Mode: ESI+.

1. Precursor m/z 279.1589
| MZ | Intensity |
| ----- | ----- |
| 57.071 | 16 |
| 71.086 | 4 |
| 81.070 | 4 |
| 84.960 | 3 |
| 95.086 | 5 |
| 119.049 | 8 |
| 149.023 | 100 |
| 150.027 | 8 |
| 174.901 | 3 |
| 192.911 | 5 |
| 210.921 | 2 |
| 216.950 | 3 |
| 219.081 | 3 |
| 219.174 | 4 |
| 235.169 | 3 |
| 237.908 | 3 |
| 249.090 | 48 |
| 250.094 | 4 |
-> C16H23O4+; most likely C16H22O4 as [M+H]+. No structure assigned. Likely class: Benzene and substituted derivatives. It comes off at 2158 s.
Peaks:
149.023 = C8H5O3+
119.049 = C8H7O+
95.086 = C7H11+
57.071 = C4H9+

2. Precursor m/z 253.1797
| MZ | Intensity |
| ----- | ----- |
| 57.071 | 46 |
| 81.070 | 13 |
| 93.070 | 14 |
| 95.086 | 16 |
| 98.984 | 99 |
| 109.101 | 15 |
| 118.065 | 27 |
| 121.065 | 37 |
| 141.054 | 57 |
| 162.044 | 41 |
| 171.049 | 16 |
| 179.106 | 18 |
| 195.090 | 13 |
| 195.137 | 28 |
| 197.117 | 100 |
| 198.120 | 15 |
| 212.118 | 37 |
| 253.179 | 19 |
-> C15H25O3+; most likely C15H24O3 as [M+H]+. No structure assigned. It comes off at 2154 s.
Peaks:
253.179 = C15H25O3+ (precursor)
197.117 = C11H17O3+ (C4H8 lost)
195.137 = C12H19O2+ (C3H6O lost)
179.106 = C11H15O2+ (C4H10O lost)
141.054 = C7H9O3+
121.065 = C8H9O+
109.101 = C8H13+
95.086 = C7H11+
93.070 = C7H9+
81.070 = C6H9+
57.071 = C4H9+

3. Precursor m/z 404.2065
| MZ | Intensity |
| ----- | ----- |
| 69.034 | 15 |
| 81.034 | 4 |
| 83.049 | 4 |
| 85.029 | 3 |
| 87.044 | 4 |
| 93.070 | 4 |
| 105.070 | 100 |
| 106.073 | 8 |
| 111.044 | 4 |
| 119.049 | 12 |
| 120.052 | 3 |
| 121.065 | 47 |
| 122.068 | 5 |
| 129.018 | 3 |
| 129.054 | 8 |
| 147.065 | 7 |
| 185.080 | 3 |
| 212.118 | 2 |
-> C22H30NO6+; most likely C22H26O6 as [M+NH4]+. No structure assigned. It comes off at 2162 s.
Peaks:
147.065 = C6H11O4+
129.054 = C6H9O3+
121.065 = C8H9O+
119.049 = C8H7O+
105.070 = C8H9+
81.034 = C5H5O+
69.034 = C4H5O+
Candidates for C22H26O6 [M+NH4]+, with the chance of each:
Cc1ccc(C2OC3COC(c4ccc(C)cc4)OC3C(C(O)CO)O2)cc1, p=0.47
Cc1ccc(C2OCC(C(O)C(O)C3COC(c4ccc(C)cc4)O3)O2)cc1, p=0.09
Cc1ccccc1C1OC2COC(c3ccccc3C)OC2C(C(O)CO)O1, p=0.04
Cc1ccc(C2OCC(C3OC(c4ccc(C)cc4)OC3C(O)CO)O2)cc1, p=0.03
something else, p=0.37

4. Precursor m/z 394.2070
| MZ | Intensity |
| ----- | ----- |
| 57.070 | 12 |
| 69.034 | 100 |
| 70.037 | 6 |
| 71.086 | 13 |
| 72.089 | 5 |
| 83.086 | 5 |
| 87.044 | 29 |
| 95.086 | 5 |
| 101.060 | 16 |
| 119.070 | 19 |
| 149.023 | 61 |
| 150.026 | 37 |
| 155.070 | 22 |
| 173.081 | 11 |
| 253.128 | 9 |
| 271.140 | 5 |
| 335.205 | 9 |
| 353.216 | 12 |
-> The ion is C17H32NO9+. This ion alone may not settle the call. It comes off at 2176 s.
Peaks:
271.140 = C10H23O8+
253.128 = C10H21O7+
173.081 = C8H13O4+
155.070 = C8H11O3+
149.023 = C8H5O3+
119.070 = C5H11O3+
101.060 = C5H9O2+
95.086 = C7H11+
87.044 = C4H7O2+
83.086 = C6H11+
71.086 = C5H11+
69.034 = C4H5O+
57.070 = C4H9+

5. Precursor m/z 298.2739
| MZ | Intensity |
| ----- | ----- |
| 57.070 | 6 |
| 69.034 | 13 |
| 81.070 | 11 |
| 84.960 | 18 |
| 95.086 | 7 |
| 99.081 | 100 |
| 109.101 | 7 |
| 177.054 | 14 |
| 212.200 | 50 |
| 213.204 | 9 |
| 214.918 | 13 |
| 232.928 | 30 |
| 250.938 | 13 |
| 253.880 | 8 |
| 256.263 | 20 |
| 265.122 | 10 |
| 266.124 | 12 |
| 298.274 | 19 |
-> The ion is C18H36NO2+. It comes off at 2157 s.
Peaks:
298.274 = C18H36NO2+ (precursor)
256.263 = C16H34NO+ (C2H2O lost)
212.200 = C13H26NO+ (C5H10O lost)
109.101 = C8H13+
99.081 = C6H11O+
95.086 = C7H11+
81.070 = C6H9+
69.034 = C4H5O+
57.070 = C4H9+

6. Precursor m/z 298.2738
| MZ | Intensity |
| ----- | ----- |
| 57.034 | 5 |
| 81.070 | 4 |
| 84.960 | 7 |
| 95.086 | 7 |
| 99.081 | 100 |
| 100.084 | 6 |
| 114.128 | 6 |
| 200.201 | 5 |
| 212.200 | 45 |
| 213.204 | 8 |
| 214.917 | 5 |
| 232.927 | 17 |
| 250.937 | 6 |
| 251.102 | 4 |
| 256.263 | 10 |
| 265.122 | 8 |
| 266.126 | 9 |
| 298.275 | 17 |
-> The ion is C18H36NO2+. It comes off at 2168 s.
Peaks:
298.275 = C18H36NO2+ (precursor)
256.263 = C16H34NO+ (C2H2O lost)
212.200 = C13H26NO+ (C5H10O lost)
200.201 = C12H26NO+ (C6H10O lost)
114.128 = C7H16N+
99.081 = C6H11O+
95.086 = C7H11+
81.070 = C6H9+
57.034 = C3H5O+

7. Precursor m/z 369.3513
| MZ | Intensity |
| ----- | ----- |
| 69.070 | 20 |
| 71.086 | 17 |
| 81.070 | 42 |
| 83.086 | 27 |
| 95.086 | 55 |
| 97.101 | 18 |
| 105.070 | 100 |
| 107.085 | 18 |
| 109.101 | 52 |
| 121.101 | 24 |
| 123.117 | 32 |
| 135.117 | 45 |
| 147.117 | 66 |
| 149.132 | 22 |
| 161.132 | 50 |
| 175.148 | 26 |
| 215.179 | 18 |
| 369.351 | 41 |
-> The ion is C27H45+. It comes off at 2174 s.
Peaks:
369.351 = C27H45+ (precursor)
215.179 = C16H23+
175.148 = C13H19+
161.132 = C12H17+
149.132 = C11H17+
147.117 = C11H15+
135.117 = C10H15+
123.117 = C9H15+
121.101 = C9H13+
109.101 = C8H13+
107.085 = C8H11+
105.070 = C8H9+
97.101 = C7H13+
95.086 = C7H11+
83.086 = C6H11+
81.070 = C6H9+
71.086 = C5H11+
69.070 = C5H9+

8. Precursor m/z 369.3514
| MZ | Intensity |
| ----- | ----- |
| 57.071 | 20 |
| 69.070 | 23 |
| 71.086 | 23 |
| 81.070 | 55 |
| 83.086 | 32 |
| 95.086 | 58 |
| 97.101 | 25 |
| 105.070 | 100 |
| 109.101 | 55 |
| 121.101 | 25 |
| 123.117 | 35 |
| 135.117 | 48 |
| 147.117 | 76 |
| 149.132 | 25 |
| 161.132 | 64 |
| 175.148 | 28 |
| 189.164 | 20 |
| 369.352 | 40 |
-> The ion is C27H45+. It comes off at 2163 s.
Peaks:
369.352 = C27H45+ (precursor)
189.164 = C14H21+
175.148 = C13H19+
161.132 = C12H17+
149.132 = C11H17+
147.117 = C11H15+
135.117 = C10H15+
123.117 = C9H15+
121.101 = C9H13+
109.101 = C8H13+
105.070 = C8H9+
97.101 = C7H13+
95.086 = C7H11+
83.086 = C6H11+
81.070 = C6H9+
71.086 = C5H11+
69.070 = C5H9+
57.071 = C4H9+
Candidates, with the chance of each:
Cholesterol, CC(C)CCCC(C)C1CCC2C3CC=C4CC(O)CCC4(C)C3CCC12C as [M+H-H2O]+, p=0.05
CC(C)CCCC(C)C1CCC2C3CCC4CC(O)CC(O)C4(C)C3CCC12C as [M+H-2H2O]+, p=0.04
5-beta-cholestan-3-beta,6-beta-diol, CC(C)CCCC(C)C1CCC2C3CC(O)C4CC(O)CCC4(C)C3CCC12C as [M+H-2H2O]+, p=0.04
something else, p=0.87

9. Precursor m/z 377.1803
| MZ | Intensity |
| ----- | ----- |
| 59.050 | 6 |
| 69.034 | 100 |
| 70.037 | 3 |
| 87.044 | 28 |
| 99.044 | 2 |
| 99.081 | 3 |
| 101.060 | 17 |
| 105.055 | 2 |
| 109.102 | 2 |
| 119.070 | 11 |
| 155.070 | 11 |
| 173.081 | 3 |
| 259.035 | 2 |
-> C17H29O9+; most likely C17H28O9 as [M+H]+. No structure assigned. It comes off at 2164 s.
Peaks:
155.070 = C8H11O3+
119.070 = C5H11O3+
101.060 = C5H9O2+
87.044 = C4H7O2+
69.034 = C4H5O+
59.050 = C3H7O+
Candidates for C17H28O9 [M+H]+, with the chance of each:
COC(=O)CC(C)OC(=O)CC(C)OC(=O)CC(C)OC(=O)CC(C)O (in silico), p=0.15
COC(C)CC(=O)OC(C)CC(=O)OC(C)CC(=O)OC(C)CC(=O)O (in silico), p=0.03
something else, p=0.82

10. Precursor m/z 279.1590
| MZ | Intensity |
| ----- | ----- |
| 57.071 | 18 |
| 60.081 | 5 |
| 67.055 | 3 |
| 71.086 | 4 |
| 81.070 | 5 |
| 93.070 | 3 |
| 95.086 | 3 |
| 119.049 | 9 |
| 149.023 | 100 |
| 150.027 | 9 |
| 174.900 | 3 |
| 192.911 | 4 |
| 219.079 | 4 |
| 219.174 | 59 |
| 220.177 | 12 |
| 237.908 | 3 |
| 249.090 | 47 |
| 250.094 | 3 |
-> C16H23O4+; most likely C16H22O4 as [M+H]+. No structure assigned. It comes off at 2169 s.
Peaks:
149.023 = C8H5O3+
119.049 = C8H7O+
81.070 = C6H9+
57.071 = C4H9+
Candidates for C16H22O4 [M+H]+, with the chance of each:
Dibutyl phthalate, CCCCOC(=O)c1ccccc1C(=O)OCCCC, p=0.18
Diisobutyl phthalate, CC(C)COC(=O)c1ccccc1C(=O)OCC(C)C, p=0.06
MEHP, CCCCC(CC)COC(=O)c1ccccc1C(=O)O, p=0.03
something else, p=0.73

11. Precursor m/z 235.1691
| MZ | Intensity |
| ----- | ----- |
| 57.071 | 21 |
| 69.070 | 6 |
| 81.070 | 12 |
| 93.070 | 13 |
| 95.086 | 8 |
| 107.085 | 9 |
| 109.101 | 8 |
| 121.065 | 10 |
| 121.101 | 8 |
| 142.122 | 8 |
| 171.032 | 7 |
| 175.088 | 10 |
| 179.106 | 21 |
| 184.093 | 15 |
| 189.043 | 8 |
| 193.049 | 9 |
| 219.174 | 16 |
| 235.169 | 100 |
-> The ion is C15H23O2+. It comes off at 2166 s.
Peaks:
235.169 = C15H23O2+ (precursor)
179.106 = C11H15O2+ (C4H8 lost)
121.101 = C9H13+
121.065 = C8H9O+
109.101 = C8H13+
107.085 = C8H11+
95.086 = C7H11+
93.070 = C7H9+
81.070 = C6H9+
69.070 = C5H9+
57.071 = C4H9+

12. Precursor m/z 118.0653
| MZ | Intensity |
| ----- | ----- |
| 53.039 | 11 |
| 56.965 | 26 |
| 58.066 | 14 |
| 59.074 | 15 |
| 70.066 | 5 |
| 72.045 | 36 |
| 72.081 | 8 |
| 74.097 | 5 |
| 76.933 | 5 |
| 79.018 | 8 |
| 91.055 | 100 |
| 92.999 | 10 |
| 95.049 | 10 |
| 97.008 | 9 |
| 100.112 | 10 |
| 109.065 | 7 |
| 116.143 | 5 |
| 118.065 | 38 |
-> The ion is C8H8N+. It comes off at 2181 s.
Peaks:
118.065 = C8H8N+ (precursor)
91.055 = C7H7+ (HCN lost)
53.039 = C4H5+ (C4H3N lost)

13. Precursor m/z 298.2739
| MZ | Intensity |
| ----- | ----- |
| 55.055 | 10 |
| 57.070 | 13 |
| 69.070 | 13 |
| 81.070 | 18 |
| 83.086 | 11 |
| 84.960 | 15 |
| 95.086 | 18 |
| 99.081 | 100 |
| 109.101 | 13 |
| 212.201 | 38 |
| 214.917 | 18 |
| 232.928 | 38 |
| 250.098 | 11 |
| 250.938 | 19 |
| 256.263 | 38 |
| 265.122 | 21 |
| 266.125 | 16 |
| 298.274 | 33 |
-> The ion is C18H36NO2+. It comes off at 2179 s.
Peaks:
298.274 = C18H36NO2+ (precursor)
212.201 = C13H26NO+ (C5H10O lost)
109.101 = C8H13+
99.081 = C6H11O+
95.086 = C7H11+
83.086 = C6H11+
81.070 = C6H9+
69.070 = C5H9+
57.070 = C4H9+
55.055 = C4H7+

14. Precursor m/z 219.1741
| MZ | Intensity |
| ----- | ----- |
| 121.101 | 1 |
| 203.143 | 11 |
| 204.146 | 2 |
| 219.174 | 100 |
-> The ion is C15H23O+. It comes off at 2162 s.
Peaks:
219.174 = C15H23O+ (precursor)
203.143 = C14H19O+ (CH4 lost)
121.101 = C9H13+ (C6H10O lost)
Candidates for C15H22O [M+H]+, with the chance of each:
2,2,3,4,5,6,7-heptamethyl-4H-1-benzofuran, CC1=C2OC(C)(C)C(C)=C2C(C)C(C)=C1C, p=0.25
C=C(C)C1(CCC=C=O)CCC(C)=CC1C, p=0.07
3,4,4a,8,8-pentamethyl-6,7-dihydro-5H-naphthalen-2-one, CC1=C(C)C2(C)CCCC(C)(C)C2=CC1=O, p=0.06
something else, p=0.62

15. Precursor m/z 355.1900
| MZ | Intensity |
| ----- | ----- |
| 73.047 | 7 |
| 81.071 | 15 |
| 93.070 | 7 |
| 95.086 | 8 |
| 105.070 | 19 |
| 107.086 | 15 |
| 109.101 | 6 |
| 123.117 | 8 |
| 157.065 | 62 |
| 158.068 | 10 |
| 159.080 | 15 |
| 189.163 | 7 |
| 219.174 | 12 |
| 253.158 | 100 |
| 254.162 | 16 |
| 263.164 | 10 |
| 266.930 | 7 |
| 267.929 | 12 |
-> C22H27O4+; most likely C22H26O4 as [M+H]+. No structure assigned. It comes off at 2168 s.
Peaks:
263.164 = C16H23O3+ (C6H4O lost)
253.158 = C18H21O+
219.174 = C15H23O+
189.163 = C14H21+
159.080 = C11H11O+
157.065 = C11H9O+
123.117 = C9H15+
109.101 = C8H13+
107.086 = C8H11+
105.070 = C8H9+
95.086 = C7H11+
93.070 = C7H9+
81.071 = C6H9+
Candidates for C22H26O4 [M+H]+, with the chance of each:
CC(=O)Oc1ccc2c(c1)CCC1C2=CCC2(C)C(OC(C)=O)CCC12, p=0.21
something else, p=0.79

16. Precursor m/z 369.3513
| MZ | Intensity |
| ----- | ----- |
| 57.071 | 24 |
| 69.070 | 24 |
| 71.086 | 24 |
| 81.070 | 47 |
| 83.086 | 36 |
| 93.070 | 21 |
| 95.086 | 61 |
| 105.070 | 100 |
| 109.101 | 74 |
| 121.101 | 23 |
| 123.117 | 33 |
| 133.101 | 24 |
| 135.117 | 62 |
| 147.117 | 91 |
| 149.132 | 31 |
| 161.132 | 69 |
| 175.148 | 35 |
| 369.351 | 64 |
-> The ion is C27H45+. It comes off at 2152 s.
Peaks:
369.351 = C27H45+ (precursor)
175.148 = C13H19+
161.132 = C12H17+
149.132 = C11H17+
147.117 = C11H15+
135.117 = C10H15+
133.101 = C10H13+
123.117 = C9H15+
121.101 = C9H13+
109.101 = C8H13+
105.070 = C8H9+
95.086 = C7H11+
93.070 = C7H9+
83.086 = C6H11+
81.070 = C6H9+
71.086 = C5H11+
69.070 = C5H9+
57.071 = C4H9+

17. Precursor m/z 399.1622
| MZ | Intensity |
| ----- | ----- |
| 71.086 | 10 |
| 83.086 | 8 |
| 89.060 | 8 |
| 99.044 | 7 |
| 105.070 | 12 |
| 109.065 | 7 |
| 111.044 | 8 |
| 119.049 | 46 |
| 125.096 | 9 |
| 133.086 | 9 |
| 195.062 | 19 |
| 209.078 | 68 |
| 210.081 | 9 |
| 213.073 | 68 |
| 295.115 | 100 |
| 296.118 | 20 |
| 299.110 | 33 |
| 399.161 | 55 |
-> C17H28NaO9+; most likely C17H28O9 as [M+Na]+. No structure assigned. It comes off at 2161 s.
Peaks:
399.161 = C17H28NaO9+ (precursor)
299.110 = C12H20NaO7+
295.115 = C13H20NaO6+
213.073 = C8H14NaO5+
209.078 = C9H14NaO4+
195.062 = C8H12NaO4+
133.086 = C6H13O3+
125.096 = C8H13O+
119.049 = C8H7O+
111.044 = C6H7O2+
109.065 = C7H9O+
105.070 = C8H9+
99.044 = C5H7O2+
89.060 = C4H9O2+
83.086 = C6H11+
71.086 = C5H11+
Candidates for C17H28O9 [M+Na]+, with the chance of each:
COC(=O)CC(C)OC(=O)CC(C)OC(=O)CC(C)OC(=O)CC(C)O (in silico), p=0.20
something else, p=0.80

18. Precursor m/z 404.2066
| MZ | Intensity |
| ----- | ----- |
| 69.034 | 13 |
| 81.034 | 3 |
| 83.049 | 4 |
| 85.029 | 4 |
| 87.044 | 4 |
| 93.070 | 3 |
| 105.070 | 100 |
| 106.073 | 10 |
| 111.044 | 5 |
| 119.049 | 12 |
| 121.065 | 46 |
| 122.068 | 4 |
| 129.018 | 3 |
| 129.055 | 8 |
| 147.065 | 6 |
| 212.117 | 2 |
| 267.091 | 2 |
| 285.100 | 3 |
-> C22H30NO6+; most likely C22H26O6 as [M+NH4]+. No structure assigned. It comes off at 2173 s.
Peaks:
147.065 = C6H11O4+
129.055 = C6H9O3+
121.065 = C8H9O+
119.049 = C8H7O+
111.044 = C6H7O2+
105.070 = C8H9+
83.049 = C5H7O+
69.034 = C4H5O+
Candidates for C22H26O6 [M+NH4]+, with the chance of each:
Cc1ccc(C2OC3COC(c4ccc(C)cc4)OC3C(C(O)CO)O2)cc1, p=0.47
Cc1ccc(C2OCC(C(O)C(O)C3COC(c4ccc(C)cc4)O3)O2)cc1, p=0.09
Cc1ccccc1C1OC2COC(c3ccccc3C)OC2C(C(O)CO)O1, p=0.04
Cc1ccc(C2OCC(C3OC(c4ccc(C)cc4)OC3C(O)CO)O2)cc1, p=0.03
something else, p=0.37

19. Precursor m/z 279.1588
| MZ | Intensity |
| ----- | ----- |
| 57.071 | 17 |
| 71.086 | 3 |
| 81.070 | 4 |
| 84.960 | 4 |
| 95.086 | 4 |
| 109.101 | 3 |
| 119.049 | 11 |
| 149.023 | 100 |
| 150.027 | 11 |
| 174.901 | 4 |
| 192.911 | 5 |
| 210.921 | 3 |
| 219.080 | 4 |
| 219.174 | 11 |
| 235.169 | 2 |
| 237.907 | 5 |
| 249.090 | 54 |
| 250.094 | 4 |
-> C16H23O4+; most likely C16H22O4 as [M+H]+. No structure assigned. Likely class: Benzene and substituted derivatives. It comes off at 2147 s.
Peaks:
149.023 = C8H5O3+
119.049 = C8H7O+
57.071 = C4H9+

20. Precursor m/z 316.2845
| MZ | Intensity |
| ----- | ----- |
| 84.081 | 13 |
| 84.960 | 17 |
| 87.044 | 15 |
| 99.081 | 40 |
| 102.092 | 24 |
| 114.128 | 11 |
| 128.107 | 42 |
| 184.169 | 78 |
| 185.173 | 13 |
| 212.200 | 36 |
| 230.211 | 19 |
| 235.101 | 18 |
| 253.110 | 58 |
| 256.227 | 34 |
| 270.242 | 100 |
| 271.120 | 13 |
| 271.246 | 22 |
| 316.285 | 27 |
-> The ion is C18H38NO3+. It comes off at 2175 s.
Peaks:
316.285 = C18H38NO3+ (precursor)
270.242 = C16H32NO2+ (C2H6O lost)
256.227 = C15H30NO2+ (C3H8O lost)
212.200 = C13H26NO+
184.169 = C11H22NO+
128.107 = C7H14NO+
114.128 = C7H16N+
102.092 = C5H12NO+
99.081 = C6H11O+
87.044 = C4H7O2+
84.081 = C5H10N+

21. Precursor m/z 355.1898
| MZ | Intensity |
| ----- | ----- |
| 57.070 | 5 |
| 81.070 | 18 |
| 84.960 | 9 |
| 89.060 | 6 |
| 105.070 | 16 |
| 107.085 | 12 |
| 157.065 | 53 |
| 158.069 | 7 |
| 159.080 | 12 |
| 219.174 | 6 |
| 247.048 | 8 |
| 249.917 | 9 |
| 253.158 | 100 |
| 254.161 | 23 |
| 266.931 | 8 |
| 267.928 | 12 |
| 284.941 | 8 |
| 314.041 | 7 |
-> C22H27O4+; most likely C22H26O4 as [M+H]+. No structure assigned. Likely class: Steroids and steroid derivatives. It comes off at 2157 s.
Peaks:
253.158 = C18H21O+
219.174 = C15H23O+
159.080 = C11H11O+
157.065 = C11H9O+
107.085 = C8H11+
105.070 = C8H9+
81.070 = C6H9+
57.070 = C4H9+
Candidates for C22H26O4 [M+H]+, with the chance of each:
CC(=O)Oc1ccc2c(c1)CCC1C2=CCC2(C)C(OC(C)=O)CCC12, p=0.22
something else, p=0.78

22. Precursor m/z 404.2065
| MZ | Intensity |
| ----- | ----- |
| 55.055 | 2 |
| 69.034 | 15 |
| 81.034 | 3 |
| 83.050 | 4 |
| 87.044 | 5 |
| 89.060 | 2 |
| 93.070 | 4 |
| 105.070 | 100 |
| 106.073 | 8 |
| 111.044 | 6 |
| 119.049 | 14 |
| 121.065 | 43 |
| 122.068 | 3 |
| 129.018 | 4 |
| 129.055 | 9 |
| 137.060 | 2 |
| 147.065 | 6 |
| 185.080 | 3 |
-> The ion is C22H30NO6+. It comes off at 2151 s.
Peaks:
147.065 = C6H11O4+
129.055 = C6H9O3+
121.065 = C8H9O+
119.049 = C8H7O+
111.044 = C6H7O2+
105.070 = C8H9+
87.044 = C4H7O2+
69.034 = C4H5O+

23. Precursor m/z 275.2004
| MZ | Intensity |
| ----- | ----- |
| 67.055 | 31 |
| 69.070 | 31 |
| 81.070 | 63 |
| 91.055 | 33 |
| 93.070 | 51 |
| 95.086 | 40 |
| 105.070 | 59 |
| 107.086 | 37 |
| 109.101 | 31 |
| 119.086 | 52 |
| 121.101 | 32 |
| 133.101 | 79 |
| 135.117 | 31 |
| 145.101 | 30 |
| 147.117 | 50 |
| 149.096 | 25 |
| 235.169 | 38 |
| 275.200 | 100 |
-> The ion is C18H27O2+. It comes off at 2175 s.
Peaks:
275.200 = C18H27O2+ (precursor)
235.169 = C15H23O2+ (C3H4 lost)
149.096 = C10H13O+
147.117 = C11H15+
145.101 = C11H13+
135.117 = C10H15+
133.101 = C10H13+
121.101 = C9H13+
119.086 = C9H11+
109.101 = C8H13+
107.086 = C8H11+
105.070 = C8H9+
95.086 = C7H11+
93.070 = C7H9+
91.055 = C7H7+
81.070 = C6H9+
69.070 = C5H9+
67.055 = C5H7+

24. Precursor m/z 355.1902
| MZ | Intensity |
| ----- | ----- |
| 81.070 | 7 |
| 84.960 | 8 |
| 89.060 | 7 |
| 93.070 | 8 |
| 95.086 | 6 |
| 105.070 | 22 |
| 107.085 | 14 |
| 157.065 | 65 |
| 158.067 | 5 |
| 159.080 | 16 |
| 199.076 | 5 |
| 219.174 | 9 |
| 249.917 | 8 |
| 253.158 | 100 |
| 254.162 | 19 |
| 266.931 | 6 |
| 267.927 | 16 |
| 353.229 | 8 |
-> C22H27O4+; most likely C22H26O4 as [M+H]+. No structure assigned. It comes off at 2180 s.
Peaks:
253.158 = C18H21O+
199.076 = C13H11O2+
159.080 = C11H11O+
157.065 = C11H9O+
107.085 = C8H11+
105.070 = C8H9+
95.086 = C7H11+
93.070 = C7H9+
81.070 = C6H9+
Candidates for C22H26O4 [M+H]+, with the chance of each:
CC(=O)Oc1ccc2c(c1)CCC1C2=CCC2(C)C(OC(C)=O)CCC12, p=0.22
something else, p=0.78

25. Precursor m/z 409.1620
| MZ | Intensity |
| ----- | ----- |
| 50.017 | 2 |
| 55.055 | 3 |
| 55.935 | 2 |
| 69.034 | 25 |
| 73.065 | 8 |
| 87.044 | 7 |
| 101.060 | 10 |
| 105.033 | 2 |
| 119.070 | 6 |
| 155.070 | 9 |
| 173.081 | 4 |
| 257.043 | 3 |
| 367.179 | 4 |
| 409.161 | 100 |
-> C22H26NaO6+; most likely C22H26O6 as [M+Na]+. No structure assigned. This ion alone may not settle the call. It comes off at 2159 s.
Peaks:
409.161 = C22H26NaO6+ (precursor)
257.043 = C12H10NaO5+
173.081 = C8H13O4+
155.070 = C8H11O3+
119.070 = C5H11O3+
105.033 = C7H5O+
101.060 = C5H9O2+
87.044 = C4H7O2+
73.065 = C4H9O+
69.034 = C4H5O+
55.055 = C4H7+

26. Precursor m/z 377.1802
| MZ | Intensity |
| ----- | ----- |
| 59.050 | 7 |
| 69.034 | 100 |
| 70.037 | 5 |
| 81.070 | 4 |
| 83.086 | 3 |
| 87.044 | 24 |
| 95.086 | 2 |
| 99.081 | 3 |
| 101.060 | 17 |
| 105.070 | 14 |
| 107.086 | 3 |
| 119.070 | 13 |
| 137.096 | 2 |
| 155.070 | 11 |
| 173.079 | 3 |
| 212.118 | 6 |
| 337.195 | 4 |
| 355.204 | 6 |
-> C17H29O9+; most likely C17H28O9 as [M+H]+. No structure assigned. It comes off at 2176 s.
Peaks:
155.070 = C8H11O3+
119.070 = C5H11O3+
105.070 = C8H9+
101.060 = C5H9O2+
87.044 = C4H7O2+
69.034 = C4H5O+
59.050 = C3H7O+
Candidates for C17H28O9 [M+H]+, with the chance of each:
COC(=O)CC(C)OC(=O)CC(C)OC(=O)CC(C)OC(=O)CC(C)O (in silico), p=0.15
COC(C)CC(=O)OC(C)CC(=O)OC(C)CC(=O)OC(C)CC(=O)O (in silico), p=0.03
something else, p=0.82

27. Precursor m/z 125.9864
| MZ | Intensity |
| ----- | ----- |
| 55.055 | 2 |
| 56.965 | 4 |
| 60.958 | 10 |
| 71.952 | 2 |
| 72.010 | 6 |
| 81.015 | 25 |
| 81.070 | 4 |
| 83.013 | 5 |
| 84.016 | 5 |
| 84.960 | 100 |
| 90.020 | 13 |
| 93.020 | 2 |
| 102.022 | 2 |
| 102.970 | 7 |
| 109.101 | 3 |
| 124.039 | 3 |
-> Not annotated. It comes off at 2167 s.

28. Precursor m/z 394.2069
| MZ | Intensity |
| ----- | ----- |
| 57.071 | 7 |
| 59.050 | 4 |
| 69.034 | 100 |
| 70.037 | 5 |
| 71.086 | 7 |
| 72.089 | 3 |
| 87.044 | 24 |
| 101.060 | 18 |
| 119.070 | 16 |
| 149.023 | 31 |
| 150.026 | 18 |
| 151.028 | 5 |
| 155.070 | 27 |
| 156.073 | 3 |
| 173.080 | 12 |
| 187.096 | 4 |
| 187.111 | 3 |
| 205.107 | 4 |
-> C17H32NO9+; most likely C17H28O9 as [M+NH4]+. No structure assigned. Likely class: Carboxylic acids and derivatives. This ion alone may not settle the call. It comes off at 2163 s.
Peaks:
173.080 = C8H13O4+
155.070 = C8H11O3+
149.023 = C8H5O3+
119.070 = C5H11O3+
101.060 = C5H9O2+
87.044 = C4H7O2+
71.086 = C5H11+
69.034 = C4H5O+
59.050 = C3H7O+
57.071 = C4H9+

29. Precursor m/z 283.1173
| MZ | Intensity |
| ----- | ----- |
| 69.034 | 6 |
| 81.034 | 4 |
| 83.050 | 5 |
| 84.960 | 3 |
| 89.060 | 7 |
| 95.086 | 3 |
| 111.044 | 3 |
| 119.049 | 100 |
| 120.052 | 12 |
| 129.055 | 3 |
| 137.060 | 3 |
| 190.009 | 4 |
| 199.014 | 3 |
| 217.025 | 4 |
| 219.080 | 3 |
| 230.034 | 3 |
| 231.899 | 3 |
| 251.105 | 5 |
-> C14H19O6+; most likely C14H18O6 as [M+H]+. No structure assigned. Likely class: Benzene and substituted derivatives. It comes off at 2161 s.
Peaks:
119.049 = C8H7O+
89.060 = C4H9O2+
83.050 = C5H7O+
69.034 = C4H5O+

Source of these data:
Source: Nelumbo nucifera
Acquired on: Q Exactive
Study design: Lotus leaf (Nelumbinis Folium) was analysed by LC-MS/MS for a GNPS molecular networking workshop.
Run details: method: Q Exactive; material: leaf
Study: Workshop molecular network
Tags: Lotus leaf (Nelumbinis Folium), GNPS
Repository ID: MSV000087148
